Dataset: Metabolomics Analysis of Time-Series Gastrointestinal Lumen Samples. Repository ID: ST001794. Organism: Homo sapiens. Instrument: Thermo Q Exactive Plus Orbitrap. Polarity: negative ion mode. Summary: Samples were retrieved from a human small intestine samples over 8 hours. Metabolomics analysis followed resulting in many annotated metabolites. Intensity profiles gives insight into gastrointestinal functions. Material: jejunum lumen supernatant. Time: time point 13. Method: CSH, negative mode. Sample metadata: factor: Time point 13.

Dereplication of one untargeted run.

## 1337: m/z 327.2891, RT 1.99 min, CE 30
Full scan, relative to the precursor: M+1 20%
(126.1221,1) / (201.2482,1)
(281.2838,36) [C19H37O- loss of CH2O2] / (327.2890,100) [precursor]
ID: Composition C20H39O3-; not identified further. Class: Fatty Acyls. Estimated probability 0.99.

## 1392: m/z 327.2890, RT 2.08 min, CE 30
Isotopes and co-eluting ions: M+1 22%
(279.2711,2) / (281.2840,44) [C19H37O- loss of CH2O2]
(327.2888,100) [precursor]
ID: Composition C20H39O3-; not identified further. Estimated probability 1.00.

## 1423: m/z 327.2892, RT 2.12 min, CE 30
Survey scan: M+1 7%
(123.0291,3) / (134.9162,2)
(201.1453,5) / (281.2834,43) [C19H37O- loss of CH2O2]
(317.7964,3) / (327.2895,100) [precursor]
ID: Composition C20H39O3-; not identified further. Class: Fatty Acyls. Estimated probability 0.99.

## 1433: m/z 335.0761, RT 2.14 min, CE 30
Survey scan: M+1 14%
(135.0436,27) [C8H7O2-] / (161.0228,100) [C9H5O3- loss of C7H10O5]
(173.0435,12) [C7H9O5- loss of C9H6O3] / (179.0335,11) [C9H7O4- loss of C7H8O4]
(201.2471,4) / (252.8971,3)
(335.0761,74) [precursor]
ID: C16H15O8-; most likely C16H16O8 as [M-H]-. No structure assigned. Class: Cinnamic acids and derivatives. Estimated probability 0.87.
Chance of each structure for C16H16O8 [M-H]-: 3-Caffeoylquinic acid lactone, O=C(C=Cc1ccc(O)c(O)c1)OC1CC2(O)CC(OC2=O)C1O: 10% | 4-Caffeoyl-1,5-quinide, O=C(C=Cc1ccc(O)c(O)c1)OC1C(O)CC2(O)CC1OC2=O: 9% | 4-o-caffeoylshikimic acid, O=C(C=Cc1ccc(O)c(O)c1)OC1C(O)C=C(C(=O)O)CC1O: 4% | Dactylifric acid, O=C(C=Cc1ccc(O)c(O)c1)OC1C=C(C(=O)O)CC(O)C1O: 4% | O=C(C=Cc1ccc(O)c(O)c1)OC1CC2(O)CC(O)C1OC2=O: 3% | none of these: 70%

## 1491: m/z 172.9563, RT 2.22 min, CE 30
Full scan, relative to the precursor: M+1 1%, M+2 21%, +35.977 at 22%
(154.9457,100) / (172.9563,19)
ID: Composition C7H3Cl2O-; not identified further. May be an in-source fragment. Estimated probability 0.96.

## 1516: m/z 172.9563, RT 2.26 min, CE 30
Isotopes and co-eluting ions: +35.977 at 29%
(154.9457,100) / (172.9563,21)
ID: Composition C7H3Cl2O-; not identified further. May be an in-source fragment. Estimated probability 0.96.

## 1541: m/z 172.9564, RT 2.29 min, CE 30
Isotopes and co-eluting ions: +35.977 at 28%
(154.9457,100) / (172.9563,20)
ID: Composition C7H3Cl2O-; not identified further. May be an in-source fragment. Estimated probability 0.96.

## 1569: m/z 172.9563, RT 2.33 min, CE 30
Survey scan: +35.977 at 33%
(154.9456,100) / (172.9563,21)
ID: Composition C7H3Cl2O-; not identified further. May be an in-source fragment. Estimated probability 0.96.

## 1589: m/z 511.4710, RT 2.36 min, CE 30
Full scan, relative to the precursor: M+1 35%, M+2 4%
(255.2318,100) [C16H31O2-]
ID: Composition C32H63O4-; not identified further. Estimated probability 0.96.

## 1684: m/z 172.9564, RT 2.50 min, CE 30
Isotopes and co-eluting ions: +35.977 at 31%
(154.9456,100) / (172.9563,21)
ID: Composition C7H3Cl2O-; not identified further. May be an in-source fragment. Estimated probability 0.91.

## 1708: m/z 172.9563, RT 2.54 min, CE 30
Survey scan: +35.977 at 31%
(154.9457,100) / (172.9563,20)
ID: Composition C7H3Cl2O-; not identified further. May be an in-source fragment. Estimated probability 0.91.

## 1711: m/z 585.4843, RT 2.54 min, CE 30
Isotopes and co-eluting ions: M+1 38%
(281.2474,100) [C18H33O2-] / (585.4841,29) [precursor]
ID: Composition C36H66NaO4-; not identified further. Another ion of the same compound would help confirm this. Estimated probability 0.97.

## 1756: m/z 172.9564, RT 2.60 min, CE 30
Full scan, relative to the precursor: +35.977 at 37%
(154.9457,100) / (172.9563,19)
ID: Composition C7H3Cl2O-; not identified further. May be an in-source fragment. Estimated probability 0.95.

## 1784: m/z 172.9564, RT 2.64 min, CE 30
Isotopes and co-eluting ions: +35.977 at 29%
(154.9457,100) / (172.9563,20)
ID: Composition C7H3Cl2O-; not identified further. May be an in-source fragment. Estimated probability 0.95.

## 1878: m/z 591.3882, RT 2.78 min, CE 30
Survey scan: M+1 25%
(75.0072,16) / (85.0279,23) [C4H5O2-]
(95.0120,10) / (99.0068,11)
(113.0227,55) [C5H5O3-] / (149.0591,35) [C9H9O2-]
(175.0230,10) [C6H7O6-] / (400.3323,12) [C27H44O2-•]
(415.3550,15) [C28H47O2- loss of C6H8O6] / (591.3879,100) [precursor]
ID: C34H55O8-; most likely C34H56O8 as [M-H]-. No structure assigned. Class: Prenol lipids. Estimated probability 0.97.
Chance of each structure for C34H56O8 [M-H]-: Cc1c(OC2OC(C(=O)O)C(O)C(O)C2O)cc2c(c1C)OC(C)(CCCC(C)CCCC(C)CCCC(C)C)CC2 (in silico): 15% | none of these: 85%

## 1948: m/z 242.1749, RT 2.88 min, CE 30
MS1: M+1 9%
(96.9679,1) / (108.9606,1)
(162.1606,1) / (181.1583,21) [C12H21O- loss of CH3NO2]
(201.7659,2) / (224.1644,5) [C13H22NO2- loss of H2O]
(225.1486,39) [C13H21O3- loss of NH3] / (242.1751,100) [precursor]
ID: C13H24NO3-; most likely C13H25NO3 as [M-H]-. No structure assigned. Class: Fatty Acyls. Estimated probability 1.00.
Chance of each structure for C13H25NO3 [M-H]-: 13-amino-13-oxotridecanoic acid, NC(=O)CCCCCCCCCCCC(=O)O (in silico): 17% | none of these: 83%

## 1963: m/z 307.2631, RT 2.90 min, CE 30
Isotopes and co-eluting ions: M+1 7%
(70.9982,1) / (112.8961,1)
(120.9228,1) / (199.2427,5) [C14H31- loss of C6H4O2]
(307.2629,100) [precursor]
ID: Composition C20H35O2-; not identified further. Estimated probability 0.92.

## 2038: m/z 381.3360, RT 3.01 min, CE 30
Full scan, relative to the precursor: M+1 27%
(174.9910,2) / (176.8686,2)
(217.0016,11) / (335.3310,27) [C23H43O- loss of CH2O2]
(381.3360,100) [precursor]
ID: Composition C24H45O3-; not identified further. Estimated probability 0.98.

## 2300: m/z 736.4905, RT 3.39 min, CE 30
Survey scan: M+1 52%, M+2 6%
(78.9575,10) [O3P-] / (152.9941,26) [C3H6O5P-]
(277.2161,60) [C18H29O2-] / (279.2317,100) [C18H31O2-]
(736.4895,70) [precursor]
ID: C41H71NO8P-; most likely C41H72NO8P as [M-H]-. No structure assigned. Class: Glycerophospholipids. Estimated probability 0.98.
Chance of each structure for C41H72NO8P [M-H]-: CCC=CCC=CCC=CCCCCCCCC(=O)OCC(O)COP(=O)(O)OCCNC(=O)CCCCCCCC=CCC=CCCCCC: 29% | none of these: 71%

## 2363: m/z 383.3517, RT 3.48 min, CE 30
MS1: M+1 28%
(197.1064,2) / (197.1280,6)
(254.9055,2) / (304.2033,1)
(337.3462,38) [C23H45O- loss of CH2O2] / (383.3514,100) [precursor]
ID: Composition C24H47O3-; not identified further. Class: Fatty Acyls. Estimated probability 0.96.

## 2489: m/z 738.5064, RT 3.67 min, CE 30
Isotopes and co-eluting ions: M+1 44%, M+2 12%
(78.9574,5) / (152.9939,21) [C3H6O5P-]
(277.2159,6) [C18H29O2-] / (279.2317,100) [C18H31O2-]
(281.2467,13) [C18H33O2-] / (458.2665,5) [C23H41NO6P-]
(738.5051,52) [precursor]
ID: Composition C41H73NO8P-; not identified further. Class: Glycerophospholipids. Estimated probability 1.00.

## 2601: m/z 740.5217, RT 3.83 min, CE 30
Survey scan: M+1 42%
(78.9573,5) / (152.9942,11) [C3H6O5P-]
(279.2318,100) [C18H31O2-] / (281.2474,56) [C18H33O2-]
(740.5216,53) [precursor]
ID: C41H75NO8P-; most likely C41H76NO8P as [M-H]-. No structure assigned. Class: Glycerophospholipids. Estimated probability 1.00.

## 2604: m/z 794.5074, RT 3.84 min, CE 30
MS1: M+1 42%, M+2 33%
(79.9558,1) / (96.9585,14) [HO4S-]
(204.0841,1) [C12H14NS-] / (241.0013,1) [C6H9O8S-]
(304.2165,2) [C23H28-•] / (540.2869,1)
(568.2753,1) [C25H46NO11S-] / (794.5079,100) [precursor]
ID: C40H76NO12S-; most likely C40H77NO12S as [M-H]-. No structure assigned. Class: Sphingolipids. Estimated probability 0.97.

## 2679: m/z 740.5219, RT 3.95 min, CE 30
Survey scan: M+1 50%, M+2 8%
(78.9574,10) / (152.9942,29) [C3H6O5P-]
(279.2318,66) [C18H31O2-] / (281.2476,100) [C18H33O2-]
(458.2690,5) / (740.5214,76) [precursor]
ID: C41H75NO8P-; most likely C41H76NO8P as [M-H]-. No structure assigned. Class: Glycerophospholipids. Estimated probability 0.97.

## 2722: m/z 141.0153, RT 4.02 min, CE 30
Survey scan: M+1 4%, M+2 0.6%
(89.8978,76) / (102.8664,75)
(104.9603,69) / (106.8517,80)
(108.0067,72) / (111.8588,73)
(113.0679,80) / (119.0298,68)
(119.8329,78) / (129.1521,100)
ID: Unknown.

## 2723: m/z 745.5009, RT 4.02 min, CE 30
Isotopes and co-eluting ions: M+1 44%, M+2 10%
(152.9947,9) [C3H6O5P-] / (255.2319,80) [C16H31O2-]
(279.2318,100) [C18H31O2-] / (745.5007,53) [precursor]
ID: phosphatidylglycerol (or its isomer BMP); PG 16:0_18:2; C40H75O10P; [M-H]-.

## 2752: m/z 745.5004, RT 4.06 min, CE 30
(152.9949,7) [C3H6O5P-] / (197.1199,32)
(242.8333,5) / (255.2316,79) [C16H31O2-]
(255.2980,5) / (279.2316,100) [C18H31O2-]
(304.2156,6) / (536.6446,4)
(610.0555,4) / (745.4966,49) [precursor]
ID: phosphatidylglycerol (or its isomer BMP); PG 16:0_18:2; C40H75O10P; [M-H]-.

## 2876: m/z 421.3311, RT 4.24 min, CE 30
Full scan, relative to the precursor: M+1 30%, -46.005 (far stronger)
(159.9670,6) / (221.8952,6)
(256.9061,7) / (270.9233,8)
(375.3252,100) [C25H43O2- loss of CH2O2]
ID: Composition C26H45O4-; not identified further. Estimated probability 1.00.

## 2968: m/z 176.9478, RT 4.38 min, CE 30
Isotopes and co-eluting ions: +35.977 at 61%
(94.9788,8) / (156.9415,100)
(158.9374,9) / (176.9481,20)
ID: Unknown.

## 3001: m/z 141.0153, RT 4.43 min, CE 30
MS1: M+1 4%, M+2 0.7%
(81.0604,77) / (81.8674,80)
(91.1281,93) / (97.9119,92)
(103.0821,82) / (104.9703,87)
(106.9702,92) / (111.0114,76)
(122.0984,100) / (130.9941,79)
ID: No annotation.

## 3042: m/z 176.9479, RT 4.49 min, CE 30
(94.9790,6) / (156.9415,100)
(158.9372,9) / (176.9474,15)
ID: No confident match or formula.

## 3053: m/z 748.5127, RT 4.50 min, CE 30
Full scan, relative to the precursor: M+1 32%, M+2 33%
(71.0124,9) [C3H3O2-] / (89.0228,11) [C3H5O3-]
(101.0227,10) [C4H5O3-] / (197.1193,6)
(203.0721,9) / (220.2368,5)
(449.8789,6) / (532.4709,23) [C34H62NO3-]
(550.4827,9) [C34H64NO4- loss of C6H11ClO5] / (712.5359,100) [C40H74NO9- loss of HCl]
ID: C40H75ClNO9-; most likely C40H75NO9 as [M+Cl]-. No structure assigned. Class: Sphingolipids. Estimated probability 0.94.

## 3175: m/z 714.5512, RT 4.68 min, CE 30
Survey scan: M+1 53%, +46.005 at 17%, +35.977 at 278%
(71.0123,56) / (89.0227,67)
(101.0227,50) [C4H5O3-] / (113.0228,24) [C5H5O3-]
(119.0334,33) [C4H7O4-] / (179.0544,7) [C6H11O6-]
(225.2209,22) [C15H29O-] / (534.4857,69) [C34H64NO3- loss of C6H12O6]
(552.4977,36) [C34H66NO4- loss of C6H10O5] / (714.5502,100) [precursor]
ID: C40H76NO9-; most likely C40H77NO9 as [M-H]-. No structure assigned. Class: Sphingolipids. Estimated probability 0.98.

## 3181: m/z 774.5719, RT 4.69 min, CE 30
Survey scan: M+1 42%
(71.0122,30) / (89.0227,32)
(101.0227,30) [C4H5O3-] / (113.0226,15) [C5H5O3-]
(119.0334,16) [C4H7O4-] / (225.2214,10) [C15H29O-]
(280.2644,8) / (534.4876,34) [C34H64NO3-]
(552.4982,23) [C34H66NO4-] / (714.5515,100) [C40H76NO9- loss of C2H4O2]
ID: Lipid HexCer 34:1;O3 (C40H77NO9, [M+CH3COO]-), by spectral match. Belongs to hexosylceramide.

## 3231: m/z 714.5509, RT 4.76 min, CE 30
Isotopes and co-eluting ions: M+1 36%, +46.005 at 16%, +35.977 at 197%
(71.0123,74) / (89.0227,80)
(101.0228,69) [C4H5O3-] / (113.0225,41)
(119.0333,44) [C4H7O4-] / (225.2206,30) [C15H29O-]
(280.2637,13) [C18H34NO-] / (534.4872,81) [C34H64NO3- loss of C6H12O6]
(552.4987,54) [C34H66NO4- loss of C6H10O5] / (714.5521,100) [precursor]
ID: C40H76NO9-; most likely C40H77NO9 as [M-H]-. No structure assigned. Class: Sphingolipids. Estimated probability 0.93.

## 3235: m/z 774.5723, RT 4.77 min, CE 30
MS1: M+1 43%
(71.0122,26) / (89.0228,23) [C3H5O3-]
(101.0229,28) [C4H5O3-] / (113.0227,13) [C5H5O3-]
(119.0333,13) [C4H7O4-] / (179.0541,4) [C6H11O6-]
(225.2219,9) [C15H29O-] / (534.4883,31) [C34H64NO3-]
(552.4988,17) [C34H66NO4-] / (714.5491,100) [C40H76NO9- loss of C2H4O2]
ID: [M+CH3COO]- of HexCer 34:1;O3, C40H77NO9; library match, given at the level the spectrum supports. Compound class: hexosylceramide.

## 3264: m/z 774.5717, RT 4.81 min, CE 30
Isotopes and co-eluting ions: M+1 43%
(71.0124,19) / (89.0228,39) [C3H5O3-]
(101.0224,22) / (113.0226,12)
(201.1311,16) / (236.0392,13)
(534.4846,46) [C34H64NO3-] / (552.5032,20)
(595.6105,13) / (714.5513,100) [C40H76NO9- loss of C2H4O2]
ID: [M+CH3COO]- of C40H77NO9. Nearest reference: HexCer 34:1;O3; the fit is partial. Compound class: hexosylceramide.

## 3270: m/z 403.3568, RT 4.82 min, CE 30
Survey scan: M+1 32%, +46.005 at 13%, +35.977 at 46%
(359.3664,1) [C26H47- loss of CO2] / (361.3454,2) [C25H45O- loss of C2H2O]
(403.3567,100) [precursor]
ID: Composition C27H47O2-; not identified further. Estimated probability 0.97.
